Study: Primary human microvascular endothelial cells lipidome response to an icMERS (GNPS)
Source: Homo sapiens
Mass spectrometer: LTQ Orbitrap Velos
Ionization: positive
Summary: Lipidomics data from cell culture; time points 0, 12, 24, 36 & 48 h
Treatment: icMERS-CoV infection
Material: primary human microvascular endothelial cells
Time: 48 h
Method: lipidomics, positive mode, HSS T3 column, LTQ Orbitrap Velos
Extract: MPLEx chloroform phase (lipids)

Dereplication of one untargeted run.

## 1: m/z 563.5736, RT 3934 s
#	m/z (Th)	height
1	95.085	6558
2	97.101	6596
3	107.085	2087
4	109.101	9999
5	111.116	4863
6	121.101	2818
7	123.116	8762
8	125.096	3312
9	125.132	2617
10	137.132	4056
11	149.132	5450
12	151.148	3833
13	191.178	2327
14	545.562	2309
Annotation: C38H75O2+; most likely C38H74O2 as [M+H]+. No structure assigned.
Peak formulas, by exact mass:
  545.562 C38H73O+
  191.178 C14H23+
  151.148 C11H19+
  149.132 C11H17+
  137.132 C10H17+
  125.132 C9H17+
  125.096 C8H13O+
  123.116 C9H15+
  121.101 C9H13+
  111.116 C8H15+
  109.101 C8H13+
  107.085 C8H11+
  97.101 C7H13+
  95.085 C7H11+

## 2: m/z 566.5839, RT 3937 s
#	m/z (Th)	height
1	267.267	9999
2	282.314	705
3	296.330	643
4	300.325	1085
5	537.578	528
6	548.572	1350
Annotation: C37H76NO2+; most likely C37H75NO2 as [M+H]+. No structure assigned.
Peak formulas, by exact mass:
  548.572 C37H74NO+
  300.325 C19H42NO+
  296.330 C20H42N+
  282.314 C19H40N+
  267.267 C18H35O+

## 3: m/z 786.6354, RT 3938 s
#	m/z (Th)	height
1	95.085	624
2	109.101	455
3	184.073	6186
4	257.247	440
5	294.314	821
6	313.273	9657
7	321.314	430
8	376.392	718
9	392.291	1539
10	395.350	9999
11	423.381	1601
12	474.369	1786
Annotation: The ion is C45H89NO7P+. Likely class: Glycerophospholipids.
Peak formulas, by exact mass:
  474.369 C26H53NO4P+
  423.381 C27H51O3+
  395.350 C25H47O3+
  392.291 C20H43NO4P+
  376.392 C26H50N+
  321.314 C22H41O+
  313.273 C19H37O3+
  294.314 C20H40N+
  257.247 C16H33O2+
  184.073 C5H15NO4P+
  109.101 C8H13+
  95.085 C7H11+

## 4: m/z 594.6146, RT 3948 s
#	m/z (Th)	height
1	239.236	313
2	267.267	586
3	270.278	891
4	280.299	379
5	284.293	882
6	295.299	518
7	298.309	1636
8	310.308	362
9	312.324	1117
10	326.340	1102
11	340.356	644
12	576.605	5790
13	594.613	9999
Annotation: C39H80NO2+; most likely C39H79NO2 as [M+H]+. No structure assigned.
Peak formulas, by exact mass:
  594.613 C39H80NO2+ precursor
  576.605 C39H78NO+
  340.356 C22H46NO+
  326.340 C21H44NO+
  312.324 C20H42NO+
  310.308 C20H40NO+
  298.309 C19H40NO+
  295.299 C20H39O+
  284.293 C18H38NO+
  280.299 C19H38N+
  270.278 C17H36NO+
  267.267 C18H35O+
  239.236 C16H31O+

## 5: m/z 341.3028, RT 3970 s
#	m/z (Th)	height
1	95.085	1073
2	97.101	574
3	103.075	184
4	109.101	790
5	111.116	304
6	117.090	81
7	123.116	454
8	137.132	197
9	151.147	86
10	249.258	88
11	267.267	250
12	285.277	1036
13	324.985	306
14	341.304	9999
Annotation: The ion is C21H41O3+. Likely class: Glycerolipids.
Peak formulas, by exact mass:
  341.304 C21H41O3+ precursor
  285.277 C18H37O2+
  267.267 C18H35O+
  151.147 C11H19+
  137.132 C10H17+
  123.116 C9H15+
  117.090 C6H13O2+
  111.116 C8H15+
  109.101 C8H13+
  103.075 C5H11O2+
  97.101 C7H13+
  95.085 C7H11+

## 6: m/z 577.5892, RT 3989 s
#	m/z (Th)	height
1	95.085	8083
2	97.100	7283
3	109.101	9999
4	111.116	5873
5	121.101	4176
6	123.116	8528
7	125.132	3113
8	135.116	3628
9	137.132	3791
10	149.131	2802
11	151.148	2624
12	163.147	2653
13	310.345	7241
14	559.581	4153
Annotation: C39H77O2+; most likely C39H76O2 as [M+H]+. No structure assigned.
Peak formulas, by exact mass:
  559.581 C39H75O+
  163.147 C12H19+
  151.148 C11H19+
  149.131 C11H17+
  137.132 C10H17+
  135.116 C10H15+
  125.132 C9H17+
  123.116 C9H15+
  121.101 C9H13+
  111.116 C8H15+
  109.101 C8H13+
  97.100 C7H13+
  95.085 C7H11+

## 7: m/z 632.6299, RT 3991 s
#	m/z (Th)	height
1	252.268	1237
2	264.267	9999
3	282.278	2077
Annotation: ceramide; Cer 18:1;O2/24:0; C42H83NO3; [M+H-H2O]+.
Peak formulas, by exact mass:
  282.278 C18H36NO+
  264.267 C18H34N+
  252.268 C17H34N+

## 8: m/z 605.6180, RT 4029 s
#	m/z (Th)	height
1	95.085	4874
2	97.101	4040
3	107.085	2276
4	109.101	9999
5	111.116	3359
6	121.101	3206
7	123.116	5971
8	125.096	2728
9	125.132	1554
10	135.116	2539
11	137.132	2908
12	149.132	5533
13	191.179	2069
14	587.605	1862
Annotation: C41H81O2+; most likely C41H80O2 as [M+H]+. No structure assigned.
Peak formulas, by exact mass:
  191.179 C14H23+
  149.132 C11H17+
  137.132 C10H17+
  135.116 C10H15+
  125.132 C9H17+
  125.096 C8H13O+
  123.116 C9H15+
  121.101 C9H13+
  111.116 C8H15+
  109.101 C8H13+
  107.085 C8H11+
  97.101 C7H13+
  95.085 C7H11+

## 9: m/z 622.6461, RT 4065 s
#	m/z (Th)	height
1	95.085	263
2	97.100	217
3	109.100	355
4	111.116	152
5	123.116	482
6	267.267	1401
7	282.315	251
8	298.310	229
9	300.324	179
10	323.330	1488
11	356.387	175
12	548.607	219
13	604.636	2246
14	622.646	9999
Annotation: C41H84NO2+; most likely C41H83NO2 as [M+H]+. No structure assigned.
Peak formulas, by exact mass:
  622.646 C41H84NO2+ precursor
  604.636 C41H82NO+
  356.387 C23H50NO+
  323.330 C22H43O+
  300.324 C19H42NO+
  298.310 C19H40NO+
  282.315 C19H40N+
  267.267 C18H35O+
  123.116 C9H15+
  111.116 C8H15+
  109.100 C8H13+
  97.100 C7H13+
  95.085 C7H11+

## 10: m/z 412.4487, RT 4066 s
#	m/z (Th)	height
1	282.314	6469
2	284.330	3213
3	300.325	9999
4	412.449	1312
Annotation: C27H58NO+; most likely C27H58NO as [M]+. No structure assigned. Likely class: Organonitrogen compounds.
Peak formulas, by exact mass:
  412.449 C27H58NO+ precursor
  300.325 C19H42NO+
  284.330 C19H42N+
  282.314 C19H40N+

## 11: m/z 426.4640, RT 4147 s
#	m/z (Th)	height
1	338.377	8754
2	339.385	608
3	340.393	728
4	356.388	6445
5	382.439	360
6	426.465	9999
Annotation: The ion is C28H60NO+. Likely class: Organonitrogen compounds.
Peak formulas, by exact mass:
  426.465 C28H60NO+ precursor
  382.439 C26H56N+
  356.388 C23H50NO+
  340.393 C23H50N+
  338.377 C23H48N+

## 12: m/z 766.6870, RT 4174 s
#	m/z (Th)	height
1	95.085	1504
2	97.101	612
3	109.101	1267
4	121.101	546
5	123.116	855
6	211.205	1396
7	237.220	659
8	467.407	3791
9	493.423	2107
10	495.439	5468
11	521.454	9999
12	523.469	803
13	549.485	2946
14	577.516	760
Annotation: Level 3: TG 44:1 | C47H88O6 | [M+NH4]+.
Peak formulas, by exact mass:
  577.516 C37H69O4+
  549.485 C35H65O4+
  523.469 C33H63O4+
  521.454 C33H61O4+
  495.439 C31H59O4+
  493.423 C31H57O4+
  467.407 C29H55O4+
  237.220 C16H29O+
  211.205 C14H27O+
  123.116 C9H15+
  121.101 C9H13+
  109.101 C8H13+
  97.101 C7H13+
  95.085 C7H11+

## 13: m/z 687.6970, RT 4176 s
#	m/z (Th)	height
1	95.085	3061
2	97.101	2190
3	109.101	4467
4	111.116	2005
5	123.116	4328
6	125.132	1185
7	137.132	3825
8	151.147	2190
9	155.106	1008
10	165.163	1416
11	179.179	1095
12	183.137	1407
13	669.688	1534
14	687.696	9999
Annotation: Level 4: C47H90O2 | [M+H]+.
Peak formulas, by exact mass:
  687.696 C47H91O2+ precursor
  669.688 C47H89O+
  183.137 C11H19O2+
  179.179 C13H23+
  165.163 C12H21+
  155.106 C9H15O2+
  151.147 C11H19+
  137.132 C10H17+
  125.132 C9H17+
  123.116 C9H15+
  111.116 C8H15+
  109.101 C8H13+
  97.101 C7H13+
  95.085 C7H11+

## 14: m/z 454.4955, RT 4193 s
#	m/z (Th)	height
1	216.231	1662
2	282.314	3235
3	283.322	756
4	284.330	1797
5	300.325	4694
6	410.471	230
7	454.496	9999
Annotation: C30H64NO+; most likely C30H64NO as [M]+. No structure assigned.
Peak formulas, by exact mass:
  454.496 C30H64NO+ precursor
  410.471 C28H60N+
  300.325 C19H42NO+
  284.330 C19H42N+
  282.314 C19H40N+
  216.231 C13H30NO+

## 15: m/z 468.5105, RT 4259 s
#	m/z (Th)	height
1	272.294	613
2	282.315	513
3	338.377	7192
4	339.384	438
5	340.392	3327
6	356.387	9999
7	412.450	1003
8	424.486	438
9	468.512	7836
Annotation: C31H66NO+; most likely C31H66NO as [M]+. No structure assigned.
Peak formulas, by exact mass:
  468.512 C31H66NO+ precursor
  424.486 C29H62N+
  412.450 C27H58NO+
  356.387 C23H50NO+
  340.392 C23H50N+
  338.377 C23H48N+
  282.315 C19H40N+
  272.294 C17H38NO+

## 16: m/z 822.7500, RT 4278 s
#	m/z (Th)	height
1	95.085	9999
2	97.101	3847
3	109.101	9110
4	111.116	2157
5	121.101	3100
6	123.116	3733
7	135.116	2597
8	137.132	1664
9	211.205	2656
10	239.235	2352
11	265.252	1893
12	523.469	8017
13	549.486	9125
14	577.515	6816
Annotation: triacylglycerol; TG 48:1; C51H96O6; [M+NH4]+.
Peak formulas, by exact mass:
  577.515 C37H69O4+
  549.486 C35H65O4+
  523.469 C33H63O4+
  265.252 C18H33O+
  239.235 C16H31O+
  211.205 C14H27O+
  137.132 C10H17+
  135.116 C10H15+
  123.116 C9H15+
  121.101 C9H13+
  111.116 C8H15+
  109.101 C8H13+
  97.101 C7H13+
  95.085 C7H11+

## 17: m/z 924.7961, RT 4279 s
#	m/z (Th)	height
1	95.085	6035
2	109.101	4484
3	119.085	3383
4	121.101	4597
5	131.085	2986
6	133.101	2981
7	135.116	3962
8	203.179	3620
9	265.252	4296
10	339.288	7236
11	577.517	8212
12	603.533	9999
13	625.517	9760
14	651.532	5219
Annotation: Lipid: TG 56:6 (C59H102O6, [M+NH4]+). Sum composition; the individual chains are not resolved.
Peak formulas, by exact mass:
  651.532 C43H71O4+
  625.517 C41H69O4+
  603.533 C39H71O4+
  577.517 C37H69O4+
  339.288 C21H39O3+
  265.252 C18H33O+
  203.179 C15H23+
  135.116 C10H15+
  133.101 C10H13+
  131.085 C10H11+
  121.101 C9H13+
  119.085 C9H11+
  109.101 C8H13+
  95.085 C7H11+

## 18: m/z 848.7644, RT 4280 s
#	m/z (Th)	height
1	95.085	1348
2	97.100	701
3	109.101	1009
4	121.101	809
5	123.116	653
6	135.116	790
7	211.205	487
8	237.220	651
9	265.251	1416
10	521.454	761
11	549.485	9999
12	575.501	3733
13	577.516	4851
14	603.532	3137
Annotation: [M+NH4]+ of TG 50:2, C53H98O6 (rule-based lipid annotation). Only the total of carbons and double bonds is known.
Peak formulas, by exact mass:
  603.532 C39H71O4+
  577.516 C37H69O4+
  575.501 C37H67O4+
  549.485 C35H65O4+
  521.454 C33H61O4+
  265.251 C18H33O+
  237.220 C16H29O+
  211.205 C14H27O+
  135.116 C10H15+
  123.116 C9H15+
  121.101 C9H13+
  109.101 C8H13+
  97.100 C7H13+
  95.085 C7H11+

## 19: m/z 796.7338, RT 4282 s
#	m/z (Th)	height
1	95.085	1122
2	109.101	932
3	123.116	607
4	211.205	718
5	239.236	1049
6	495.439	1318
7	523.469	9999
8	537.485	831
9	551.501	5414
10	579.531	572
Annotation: Level 3: TG 46:0 | C49H94O6 | [M+NH4]+.
Peak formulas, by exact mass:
  579.531 C37H71O4+
  551.501 C35H67O4+
  537.485 C34H65O4+
  523.469 C33H63O4+
  495.439 C31H59O4+
  239.236 C16H31O+
  211.205 C14H27O+
  123.116 C9H15+
  109.101 C8H13+
  95.085 C7H11+

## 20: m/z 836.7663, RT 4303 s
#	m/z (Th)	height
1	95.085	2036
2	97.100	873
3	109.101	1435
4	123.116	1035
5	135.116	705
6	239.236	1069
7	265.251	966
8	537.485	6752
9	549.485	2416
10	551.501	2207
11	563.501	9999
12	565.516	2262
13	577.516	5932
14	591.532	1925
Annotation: triacylglycerol; TG 49:1; C52H98O6; [M+NH4]+.
Peak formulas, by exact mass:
  591.532 C38H71O4+
  577.516 C37H69O4+
  565.516 C36H69O4+
  563.501 C36H67O4+
  551.501 C35H67O4+
  549.485 C35H65O4+
  537.485 C34H65O4+
  265.251 C18H33O+
  239.236 C16H31O+
  135.116 C10H15+
  123.116 C9H15+
  109.101 C8H13+
  97.100 C7H13+
  95.085 C7H11+

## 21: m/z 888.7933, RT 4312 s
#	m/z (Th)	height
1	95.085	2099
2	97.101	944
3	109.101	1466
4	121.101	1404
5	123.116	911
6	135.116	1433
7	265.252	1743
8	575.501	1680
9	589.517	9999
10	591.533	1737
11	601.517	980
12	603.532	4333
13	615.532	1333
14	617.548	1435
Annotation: [M+NH4]+ of TG 53:3, C56H102O6 (rule-based lipid annotation).
Peak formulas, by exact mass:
  617.548 C40H73O4+
  615.532 C40H71O4+
  603.532 C39H71O4+
  601.517 C39H69O4+
  591.533 C38H71O4+
  589.517 C38H69O4+
  575.501 C37H67O4+
  265.252 C18H33O+
  135.116 C10H15+
  123.116 C9H15+
  121.101 C9H13+
  109.101 C8H13+
  97.101 C7H13+
  95.085 C7H11+

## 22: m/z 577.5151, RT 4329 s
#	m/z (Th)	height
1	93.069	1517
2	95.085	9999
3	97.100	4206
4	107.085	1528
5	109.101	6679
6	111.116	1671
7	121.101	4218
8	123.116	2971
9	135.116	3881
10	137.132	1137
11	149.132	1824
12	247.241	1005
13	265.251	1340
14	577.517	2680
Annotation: The ion is C37H69O4+. Likely class: Glycerolipids.
Peak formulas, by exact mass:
  577.517 C37H69O4+ precursor
  265.251 C18H33O+
  247.241 C18H31+
  149.132 C11H17+
  137.132 C10H17+
  135.116 C10H15+
  123.116 C9H15+
  121.101 C9H13+
  111.116 C8H15+
  109.101 C8H13+
  107.085 C8H11+
  97.100 C7H13+
  95.085 C7H11+
  93.069 C7H9+

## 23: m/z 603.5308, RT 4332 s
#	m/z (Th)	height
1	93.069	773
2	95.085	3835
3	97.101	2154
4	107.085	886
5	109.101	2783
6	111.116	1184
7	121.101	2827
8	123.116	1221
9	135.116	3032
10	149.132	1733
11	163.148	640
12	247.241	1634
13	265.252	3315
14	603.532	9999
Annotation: C39H71O4+; most likely C39H72O5 as [M+H-H2O]+. No structure assigned. Likely class: Glycerolipids.
Peak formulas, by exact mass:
  603.532 C39H71O4+ precursor
  265.252 C18H33O+
  247.241 C18H31+
  163.148 C12H19+
  149.132 C11H17+
  135.116 C10H15+
  123.116 C9H15+
  121.101 C9H13+
  111.116 C8H15+
  109.101 C8H13+
  107.085 C8H11+
  97.101 C7H13+
  95.085 C7H11+
  93.069 C7H9+

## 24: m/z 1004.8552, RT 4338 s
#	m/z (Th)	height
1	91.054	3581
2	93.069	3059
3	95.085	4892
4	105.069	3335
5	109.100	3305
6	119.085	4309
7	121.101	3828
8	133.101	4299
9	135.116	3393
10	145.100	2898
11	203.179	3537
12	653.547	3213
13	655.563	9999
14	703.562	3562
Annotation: triacylglycerol; TG 62:8; C65H110O6; [M+NH4]+.
Peak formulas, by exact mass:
  703.562 C47H75O4+
  655.563 C43H75O4+
  653.547 C43H73O4+
  203.179 C15H23+
  145.100 C11H13+
  135.116 C10H15+
  133.101 C10H13+
  121.101 C9H13+
  119.085 C9H11+
  109.100 C8H13+
  105.069 C8H9+
  95.085 C7H11+
  93.069 C7H9+
  91.054 C7H7+

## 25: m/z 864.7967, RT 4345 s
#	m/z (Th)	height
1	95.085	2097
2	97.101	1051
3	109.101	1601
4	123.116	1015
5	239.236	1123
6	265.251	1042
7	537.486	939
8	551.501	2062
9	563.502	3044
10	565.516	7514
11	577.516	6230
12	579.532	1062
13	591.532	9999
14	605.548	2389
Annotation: Lipid: TG 51:1 (C54H102O6, [M+NH4]+).
Peak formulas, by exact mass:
  605.548 C39H73O4+
  591.532 C38H71O4+
  579.532 C37H71O4+
  577.516 C37H69O4+
  565.516 C36H69O4+
  563.502 C36H67O4+
  551.501 C35H67O4+
  537.486 C34H65O4+
  265.251 C18H33O+
  239.236 C16H31O+
  123.116 C9H15+
  109.101 C8H13+
  97.101 C7H13+
  95.085 C7H11+

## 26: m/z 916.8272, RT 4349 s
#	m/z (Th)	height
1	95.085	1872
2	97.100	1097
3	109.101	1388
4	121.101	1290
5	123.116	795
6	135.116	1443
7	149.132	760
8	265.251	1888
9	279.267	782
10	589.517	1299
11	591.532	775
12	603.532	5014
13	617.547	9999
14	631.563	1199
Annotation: triacylglycerol; TG 55:3; C58H106O6; [M+NH4]+. Only the total of carbons and double bonds is known.
Peak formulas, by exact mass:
  631.563 C41H75O4+
  617.547 C40H73O4+
  603.532 C39H71O4+
  591.532 C38H71O4+
  589.517 C38H69O4+
  279.267 C19H35O+
  265.251 C18H33O+
  149.132 C11H17+
  135.116 C10H15+
  123.116 C9H15+
  121.101 C9H13+
  109.101 C8H13+
  97.100 C7H13+
  95.085 C7H11+

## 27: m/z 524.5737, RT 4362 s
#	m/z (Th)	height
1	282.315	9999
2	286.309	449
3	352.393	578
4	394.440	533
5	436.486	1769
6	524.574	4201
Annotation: C35H74NO+; most likely C35H74NO as [M]+. No structure assigned. Likely class: Organonitrogen compounds.
Peak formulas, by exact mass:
  524.574 C35H74NO+ precursor
  436.486 C30H62N+
  394.440 C27H56N+
  352.393 C24H50N+
  286.309 C18H40NO+
  282.315 C19H40N+

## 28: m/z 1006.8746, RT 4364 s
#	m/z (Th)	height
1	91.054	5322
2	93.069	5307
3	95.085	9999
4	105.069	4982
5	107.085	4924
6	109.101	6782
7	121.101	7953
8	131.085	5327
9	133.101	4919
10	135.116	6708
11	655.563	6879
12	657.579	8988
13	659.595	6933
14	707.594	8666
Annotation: triacylglycerol; TG 62:7; C65H112O6; [M+NH4]+. Only the total of carbons and double bonds is known.
Peak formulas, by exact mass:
  707.594 C47H79O4+
  659.595 C43H79O4+
  657.579 C43H77O4+
  655.563 C43H75O4+
  135.116 C10H15+
  133.101 C10H13+
  131.085 C10H11+
  121.101 C9H13+
  109.101 C8H13+
  107.085 C8H11+
  105.069 C8H9+
  95.085 C7H11+
  93.069 C7H9+
  91.054 C7H7+

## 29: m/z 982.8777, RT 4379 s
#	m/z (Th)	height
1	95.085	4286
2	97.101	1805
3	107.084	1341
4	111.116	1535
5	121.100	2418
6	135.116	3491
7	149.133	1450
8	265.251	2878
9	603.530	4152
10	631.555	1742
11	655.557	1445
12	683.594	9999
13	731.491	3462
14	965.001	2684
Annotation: [M+NH4]+ of TG 60:5, C63H112O6 (rule-based lipid annotation).
Peak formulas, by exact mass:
  683.594 C45H79O4+
  603.530 C39H71O4+
  265.251 C18H33O+
  149.133 C11H17+
  135.116 C10H15+
  121.100 C9H13+
  111.116 C8H15+
  107.084 C8H11+
  97.101 C7H13+
  95.085 C7H11+

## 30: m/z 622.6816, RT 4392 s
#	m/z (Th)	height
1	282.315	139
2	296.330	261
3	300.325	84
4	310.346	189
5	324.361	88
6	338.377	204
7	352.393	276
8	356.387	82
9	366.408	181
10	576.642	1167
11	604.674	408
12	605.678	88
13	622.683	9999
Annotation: C42H88NO+; most likely C42H87NO as [M+H]+. No structure assigned.
Peak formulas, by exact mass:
  622.683 C42H88NO+ precursor
  604.674 C42H86N+
  576.642 C40H82N+
  366.408 C25H52N+
  356.387 C23H50NO+
  352.393 C24H50N+
  338.377 C23H48N+
  324.361 C22H46N+
  310.346 C21H44N+
  300.325 C19H42NO+
  296.330 C20H42N+
  282.315 C19H40N+

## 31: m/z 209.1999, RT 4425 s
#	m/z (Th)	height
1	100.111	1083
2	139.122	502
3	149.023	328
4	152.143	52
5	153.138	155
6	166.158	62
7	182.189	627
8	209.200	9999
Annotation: C13H25N2+; most likely C13H24N2 as [M+H]+. No structure assigned.
Peak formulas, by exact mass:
  209.200 C13H25N2+ precursor
  182.189 C12H24N+
  166.158 C11H20N+
  153.138 C9H17N2+
  152.143 C10H18N+
  139.122 C8H15N2+
  100.111 C6H14N+

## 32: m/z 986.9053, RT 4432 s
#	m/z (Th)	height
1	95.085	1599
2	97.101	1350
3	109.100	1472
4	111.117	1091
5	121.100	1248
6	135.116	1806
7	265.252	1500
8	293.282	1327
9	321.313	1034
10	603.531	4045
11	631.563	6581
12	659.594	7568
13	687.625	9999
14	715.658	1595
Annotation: triacylglycerol; TG 60:3; C63H116O6; [M+NH4]+.
Peak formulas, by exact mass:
  715.658 C47H87O4+
  687.625 C45H83O4+
  659.594 C43H79O4+
  631.563 C41H75O4+
  603.531 C39H71O4+
  321.313 C22H41O+
  293.282 C20H37O+
  265.252 C18H33O+
  135.116 C10H15+
  121.100 C9H13+
  111.117 C8H15+
  109.100 C8H13+
  97.101 C7H13+
  95.085 C7H11+

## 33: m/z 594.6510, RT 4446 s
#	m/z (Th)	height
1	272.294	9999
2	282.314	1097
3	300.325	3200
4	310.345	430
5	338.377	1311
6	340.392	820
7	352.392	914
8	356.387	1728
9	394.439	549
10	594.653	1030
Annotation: The ion is C40H84NO+. Likely class: Organonitrogen compounds.
Peak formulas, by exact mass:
  594.653 C40H84NO+ precursor
  394.439 C27H56N+
  356.387 C23H50NO+
  352.392 C24H50N+
  340.392 C23H50N+
  338.377 C23H48N+
  310.345 C21H44N+
  300.325 C19H42NO+
  282.314 C19H40N+
  272.294 C17H38NO+
